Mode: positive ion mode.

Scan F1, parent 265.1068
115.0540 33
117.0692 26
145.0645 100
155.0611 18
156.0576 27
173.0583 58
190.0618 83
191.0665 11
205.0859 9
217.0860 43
Ion formula C14H17O5+; adduct and structure open. Retention time: 4.6 min.
Peak formulas, by exact mass: 217.0860 C13H13O3+ (loss of CH4O2) | 205.0859 C12H13O3+ (loss of C2H4O2) | 190.0618 C11H10O3+• | 156.0576 C11H8O+• | 145.0645 C10H9O+ | 117.0692 C9H9+ | 115.0540 C9H7+
Ranked candidates: 0.06 COC(=O)C=CC=Cc1cc(OC)c(O)c(OC)c1 as [M+H]+ | 0.05 COc1cc(C2OCC3C(O)OCC23)cc(OC)c1O as [M+H-H2O]+ | 0.89 not listed

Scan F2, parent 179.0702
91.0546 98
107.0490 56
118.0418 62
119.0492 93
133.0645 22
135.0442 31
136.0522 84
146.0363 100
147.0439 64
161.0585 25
Likely formula C10H10O3 ([M+H]+, ion C10H11O3+). Retention time: 3.8 min.
Peak formulas, by exact mass: 161.0585 C10H9O2+ (loss of H2O) | 147.0439 C9H7O2+ (loss of CH4O) | 146.0363 C9H6O2+• | 136.0522 C8H8O2+• | 135.0442 C8H7O2+ (loss of C2H4O) | 133.0645 C9H9O+ (loss of CH2O2) | 119.0492 C8H7O+ (loss of C2H4O2) | 118.0418 C8H6O+• | 107.0490 C7H7O+ (loss of C3H4O2) | 91.0546 C7H7+ (loss of C3H4O3)
Ranked candidates for C10H10O3 [M+H]+: 0.15 Coniferyl aldehyde, COc1cc(C=CC=O)ccc1O | 0.14 3-(3-hydroxy-4-methoxyphenyl)prop-2-enal, COc1ccc(C=CC=O)cc1O | 0.05 3-(2-hydroxy-3-methoxyphenyl)prop-2-enal, COc1cccc(C=CC=O)c1O | 0.04 3-(3-hydroxy-2-methoxyphenyl)prop-2-enal, COc1c(O)cccc1C=CC=O | 0.62 not listed

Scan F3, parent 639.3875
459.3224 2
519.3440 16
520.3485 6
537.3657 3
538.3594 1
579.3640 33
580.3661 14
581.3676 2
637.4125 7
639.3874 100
Likely formula C36H56O8 ([M+Na]+, ion C36H56NaO8+). Retention time: 7.7 min.
Peak formulas, by exact mass: 639.3874 C36H56NaO8+ precursor | 579.3640 C34H52NaO6+ (loss of C2H4O2) | 459.3224 C30H44NaO2+
Ranked candidates for C36H56O8 [M+Na]+: 0.05 CC(=O)OC(CC(C)C1=C2CC(OC(C)=O)C3C4(C)CCC(=O)C(C)(C)C4CCC3(C)C2(C)CC1)C(OC(C)=O)C(C)(C)O | 0.05 CC(=O)OC1CC2(C)C3CC(OC(C)=O)C4C(C)(C)C(OC(C)=O)CCC45CC35CCC2(C)C1C1(C)CCC(C(C)(C)O)O1 | 0.90 not listed

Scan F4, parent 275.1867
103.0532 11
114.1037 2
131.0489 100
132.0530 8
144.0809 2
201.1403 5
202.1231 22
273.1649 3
Likely formula C15H22N4O ([M+H]+, ion C15H23N4O+). Retention time: 3.8 min.
Peak formulas, by exact mass: 202.1231 C13H16NO+ (loss of C2H7N3) | 131.0489 C9H7O+ | 103.0532 C8H7+
Ranked candidates for C15H22N4O [M+H]+: 0.22 CNC(=N)NCCCCNC(=O)C=Cc1ccccc1 (in silico) | 0.78 not listed

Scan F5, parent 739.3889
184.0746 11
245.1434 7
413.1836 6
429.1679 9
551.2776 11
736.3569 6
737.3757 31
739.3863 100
Level 4: C41H48F2N8O3 | [M+H]+. Retention time: 6.0 min.
Peak formulas, by exact mass: 739.3863 C41H49F2N8O3+ precursor | 551.2776 C32H35N6O3+ | 429.1679 C23H21N6O3+ | 245.1434 C10H17F2N5+•

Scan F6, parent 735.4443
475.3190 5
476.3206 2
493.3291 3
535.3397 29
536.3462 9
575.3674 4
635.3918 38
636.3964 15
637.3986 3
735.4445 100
Likely formula C42H64O9 ([M+Na]+, ion C42H64NaO9+). Retention time: 8.2 min.
Peak formulas, by exact mass: 735.4445 C42H64NaO9+ precursor | 575.3674 C35H52NaO5+ | 536.3462 C32H49NaO5+•
Ranked candidates for C42H64O9 [M+Na]+: 0.21 C=CCCC(=O)OCC1(C)C(O)CCC2(C)C1CCC1(C)C2CC=C2C3CC(C)(C)C(OC(C)=O)C(O)C3(COC(=O)CCC=C)C(O)CC21C | 0.10 CC=C(C)C(=O)OC1C(OC(=O)C(C)=CC)C2(CO)C(CC1(C)C)C1=CCC3C4(C)CCC(O)C(C)(C)C4CCC3(C)C1(C)C(O)C2OC(C)=O | 0.69 not listed

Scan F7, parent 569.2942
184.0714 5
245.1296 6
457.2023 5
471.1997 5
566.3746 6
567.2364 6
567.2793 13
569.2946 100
Unassigned. Retention time: 5.3 min.

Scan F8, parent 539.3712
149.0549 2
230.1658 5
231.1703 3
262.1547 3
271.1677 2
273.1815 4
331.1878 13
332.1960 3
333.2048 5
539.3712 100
Ion formula C32H52NaO5+; adduct and structure open. This ion alone may not settle the call. Retention time: 9.0 min.
Peak formulas, by exact mass: 539.3712 C32H52NaO5+ precursor | 333.2048 C20H29O4+ | 332.1960 C18H29NaO4+• | 331.1878 C18H28NaO4+ | 273.1815 C16H26NaO2+ | 230.1658 C16H22O+•

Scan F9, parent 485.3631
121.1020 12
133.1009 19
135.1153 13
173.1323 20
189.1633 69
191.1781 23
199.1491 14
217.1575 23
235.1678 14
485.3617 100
Ion formula C31H49O4+; adduct and structure open. Retention time: 8.8 min.
Peak formulas, by exact mass: 485.3617 C31H49O4+ precursor | 217.1575 C15H21O+ | 189.1633 C14H21+ | 173.1323 C13H17+ | 133.1009 C10H13+ | 121.1020 C9H13+

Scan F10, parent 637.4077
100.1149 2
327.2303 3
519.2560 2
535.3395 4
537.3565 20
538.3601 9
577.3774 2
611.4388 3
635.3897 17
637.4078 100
Likely formula C37H58O7 ([M+Na]+, ion C37H58NaO7+). Retention time: 8.2 min.
Ranked candidates for C37H58O7 [M+Na]+: 0.11 CC=C(C)C(=O)OC1CC(C)(C)CC2C3=CCC4C5(C)CCC(O)C(C)(C)C5CCC4(C)C3(C)C(O)C(O)C12COC(C)=O | 0.06 CC=C(C)C(=O)OC1C(O)C2(COC(C)=O)C(O)CC3(C)C(=CCC4C5(C)CCC(O)C(C)(C)C5CCC43C)C2CC1(C)C | 0.05 CC=C(C)C(=O)OC1CC(C)(C)CC2C3=CCC4C5(C)CCC(O)C(C)(C)C5CCC4(C)C3(C)C(O)C(OC(C)=O)C12CO | 0.05 CC=C(C)C(=O)OC1CC(C)(C)CC2C3=CCC4C5(C)CCC(O)C(C)(C)C5CCC4(C)C3(C)C(OC(C)=O)C(O)C12CO | 0.73 not listed

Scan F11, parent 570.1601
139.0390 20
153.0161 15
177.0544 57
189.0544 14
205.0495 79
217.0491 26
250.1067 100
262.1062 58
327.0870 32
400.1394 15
[M+H]+, C28H27NO12, CCN1C(=O)CCC1c1c(O)cc(O)c2c1OC(c1cc(O)c(O)c(O)c1)C(OC(=O)c1cc(O)c(O)c(O)c1)C2, Purines V-VIII gallate [level 2] Stereochemistry is not determined. Retention time: 3.8 min.
Peak formulas, by exact mass: 400.1394 C21H22NO7+ | 327.0870 C18H15O6+ | 262.1062 C14H16NO4+ | 250.1067 C13H16NO4+ | 217.0491 C12H9O4+ | 205.0495 C11H9O4+ | 189.0544 C11H9O3+ | 177.0544 C10H9O3+ | 139.0390 C7H7O3+

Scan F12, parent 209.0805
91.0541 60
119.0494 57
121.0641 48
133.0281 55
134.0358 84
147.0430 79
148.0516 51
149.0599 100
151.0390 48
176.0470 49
Ion formula C11H13O4+; adduct and structure open. Retention time: 3.9 min.
Peak formulas, by exact mass: 176.0470 C10H8O3+• | 151.0390 C8H7O3+ (loss of C3H6O) | 149.0599 C9H9O2+ (loss of C2H4O2) | 148.0516 C9H8O2+• | 147.0430 C9H7O2+ (loss of C2H6O2) | 134.0358 C8H6O2+• | 133.0281 C8H5O2+ (loss of C3H8O2) | 121.0641 C8H9O+ (loss of C3H4O3) | 119.0494 C8H7O+ (loss of C3H6O3) | 91.0541 C7H7+
Ranked candidates for C11H12O4 [M+H]+: 0.15 Sinapaldehyde, COc1cc(C=CC=O)cc(OC)c1O | 0.85 not listed

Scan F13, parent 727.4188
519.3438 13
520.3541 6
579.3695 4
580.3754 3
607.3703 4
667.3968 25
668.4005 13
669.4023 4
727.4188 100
Likely formula C43H60O8 ([M+Na]+, ion C43H60NaO8+). Likely class: Prenol lipids. Retention time: 8.7 min.
Peak formulas, by exact mass: 727.4188 C43H60NaO8+ precursor | 667.3968 C41H56NaO6+ (loss of C2H4O2) | 580.3754 C36H52O6+• | 579.3695 C36H51O6+ | 520.3541 C34H48O4+• | 519.3438 C32H48NaO4+
Ranked candidates for C43H60O8 [M+Na]+: 0.44 CC(=O)OC1CC(C2CCC34CC23CCC2C3(C)CCC(OC(=O)C=Cc5ccccc5)C(C)(C)C3CC(OC(C)=O)C24C)COC1C(C)(C)O | 0.04 CC(=O)OC1OC(C(OC(C)=O)C(C)(C)O)CC1C1CCC23CC12CCC1C2(C)CCC(OC(=O)C=Cc4ccccc4)C(C)(C)C2CCC13C (in silico) | 0.52 not listed

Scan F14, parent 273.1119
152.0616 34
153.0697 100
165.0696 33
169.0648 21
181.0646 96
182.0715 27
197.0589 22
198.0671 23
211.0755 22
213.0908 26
Likely formula C16H16O4 ([M+H]+, ion C16H17O4+). Retention time: 5.2 min.
Peak formulas, by exact mass: 213.0908 C14H13O2+ (loss of C2H4O2) | 211.0755 C14H11O2+ (loss of C2H6O2) | 198.0671 C13H10O2+• | 197.0589 C13H9O2+ (loss of C3H8O2) | 182.0715 C13H10O+• | 181.0646 C13H9O+ (loss of C3H8O3) | 169.0648 C12H9O+ | 165.0696 C13H9+ | 153.0697 C12H9+ | 152.0616 C12H8+•
Ranked candidates for C16H16O4 [M+H]+: 0.10 COc1ccc(C=Cc2ccc(OC)c(O)c2)cc1O | 0.08 3,3'-dimethoxystilbene-4,4'-diol, COc1cc(C=Cc2ccc(O)c(OC)c2)ccc1O | 0.03 COc1ccc(C=Cc2ccc(O)c(OC)c2)cc1O (in silico) | 0.79 not listed

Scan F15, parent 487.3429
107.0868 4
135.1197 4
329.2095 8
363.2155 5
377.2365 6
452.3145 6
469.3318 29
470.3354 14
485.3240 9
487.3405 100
Ion formula C30H47O5+; adduct and structure open. Retention time: 7.7 min.
Peak formulas, by exact mass: 487.3405 C30H47O5+ precursor | 469.3318 C30H45O4+ (loss of H2O) | 363.2155 C21H31O5+ | 329.2095 C21H29O3+

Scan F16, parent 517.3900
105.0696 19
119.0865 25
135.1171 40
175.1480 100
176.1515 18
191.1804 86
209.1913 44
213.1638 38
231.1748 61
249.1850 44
Ion formula C32H53O5+; adduct and structure open. Retention time: 9.0 min.
Peak formulas, by exact mass: 249.1850 C16H25O2+ | 231.1748 C16H23O+ | 213.1638 C16H21+ | 175.1480 C13H19+ | 135.1171 C10H15+ | 105.0696 C8H9+

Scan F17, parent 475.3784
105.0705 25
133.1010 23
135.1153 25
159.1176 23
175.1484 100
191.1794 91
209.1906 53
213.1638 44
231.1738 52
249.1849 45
Best ion formula, uncertain: C30H51O4+. Retention time: 8.0 min.
Peak formulas, by exact mass: 249.1849 C16H25O2+ | 231.1738 C16H23O+ | 213.1638 C16H21+ | 209.1906 C14H25O+ | 191.1794 C14H23+ | 175.1484 C13H19+ | 159.1176 C12H15+ | 133.1010 C10H13+ | 105.0705 C8H9+

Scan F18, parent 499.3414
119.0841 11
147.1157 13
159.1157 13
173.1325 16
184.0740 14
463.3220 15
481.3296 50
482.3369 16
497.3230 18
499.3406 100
Ion formula C31H47O5+; adduct and structure open. Retention time: 6.9 min.
Peak formulas, by exact mass: 499.3406 C31H47O5+ precursor | 482.3369 C31H46O4+• | 481.3296 C31H45O4+ (loss of H2O) | 463.3220 C31H43O3+ (loss of 2 H2O) | 173.1325 C13H17+ | 159.1157 C12H15+ | 147.1157 C11H15+

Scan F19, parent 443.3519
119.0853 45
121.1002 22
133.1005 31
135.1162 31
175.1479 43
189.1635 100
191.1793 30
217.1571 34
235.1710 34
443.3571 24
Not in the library, but it fragments like 3-Hydroxy-11-ursen-28,13-olide (CC1CCC23CCC4(C)C5(C)CCC6C(C)(C)C(O)CCC6(C)C5C=CC4(OC2=O)C3C1C) offset by -12.0000 = -C. Formula C29H46O3, [M+H]+. Treat the relationship as a lead only. Retention time: 7.9 min.
Peak formulas, by exact mass: 191.1793 C14H23+ | 189.1635 C14H21+ | 175.1479 C13H19+ | 135.1162 C10H15+ | 133.1005 C10H13+ | 121.1002 C9H13+ | 119.0853 C9H11+

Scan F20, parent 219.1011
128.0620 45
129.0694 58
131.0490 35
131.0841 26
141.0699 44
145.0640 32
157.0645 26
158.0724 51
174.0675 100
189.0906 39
Ion formula C13H15O3+; adduct and structure open. Retention time: 4.3 min.
Peak formulas, by exact mass: 189.0906 C12H13O2+ (loss of CH2O) | 174.0675 C11H10O2+• | 158.0724 C11H10O+• | 157.0645 C11H9O+ (loss of C2H6O2) | 145.0640 C10H9O+ (loss of C3H6O2) | 141.0699 C11H9+ (loss of C2H6O3) | 131.0490 C9H7O+ (loss of C4H8O2) | 129.0694 C10H9+ (loss of C3H6O3) | 128.0620 C10H8+•

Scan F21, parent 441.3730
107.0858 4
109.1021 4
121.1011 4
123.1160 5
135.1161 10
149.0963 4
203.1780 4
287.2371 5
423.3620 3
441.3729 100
Ion formula C30H49O2+; adduct and structure open. Retention time: 9.0 min.
Peak formulas, by exact mass: 441.3729 C30H49O2+ precursor | 423.3620 C30H47O+ (loss of H2O) | 287.2371 C20H31O+ | 149.0963 C10H13O+ | 135.1161 C10H15+ | 123.1160 C9H15+ | 121.1011 C9H13+ | 107.0858 C8H11+

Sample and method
Organism or sample type: Camellia sinensis
Acquired on: maXis
Study design: Untargeted LC-MS/MS metabolomics of commercial tea products (green, black, white, oolong, pu'er, matcha), comparing tea brewed in hot water for different times with ethanol-extracted dry tea leaves. Designed as a food metabolomics class project.
Run details: extract: ethanol-water (19:1); treatment: no brewing (dry leaves); material: dry tea leaves; strain: Oolong tea; brand: Prince of Peace; method: C18 RP-UHPLC, maXis Impact HD, ESI positive
Dataset: Sytem wide MS class 2018 Food group 5 tea
Repository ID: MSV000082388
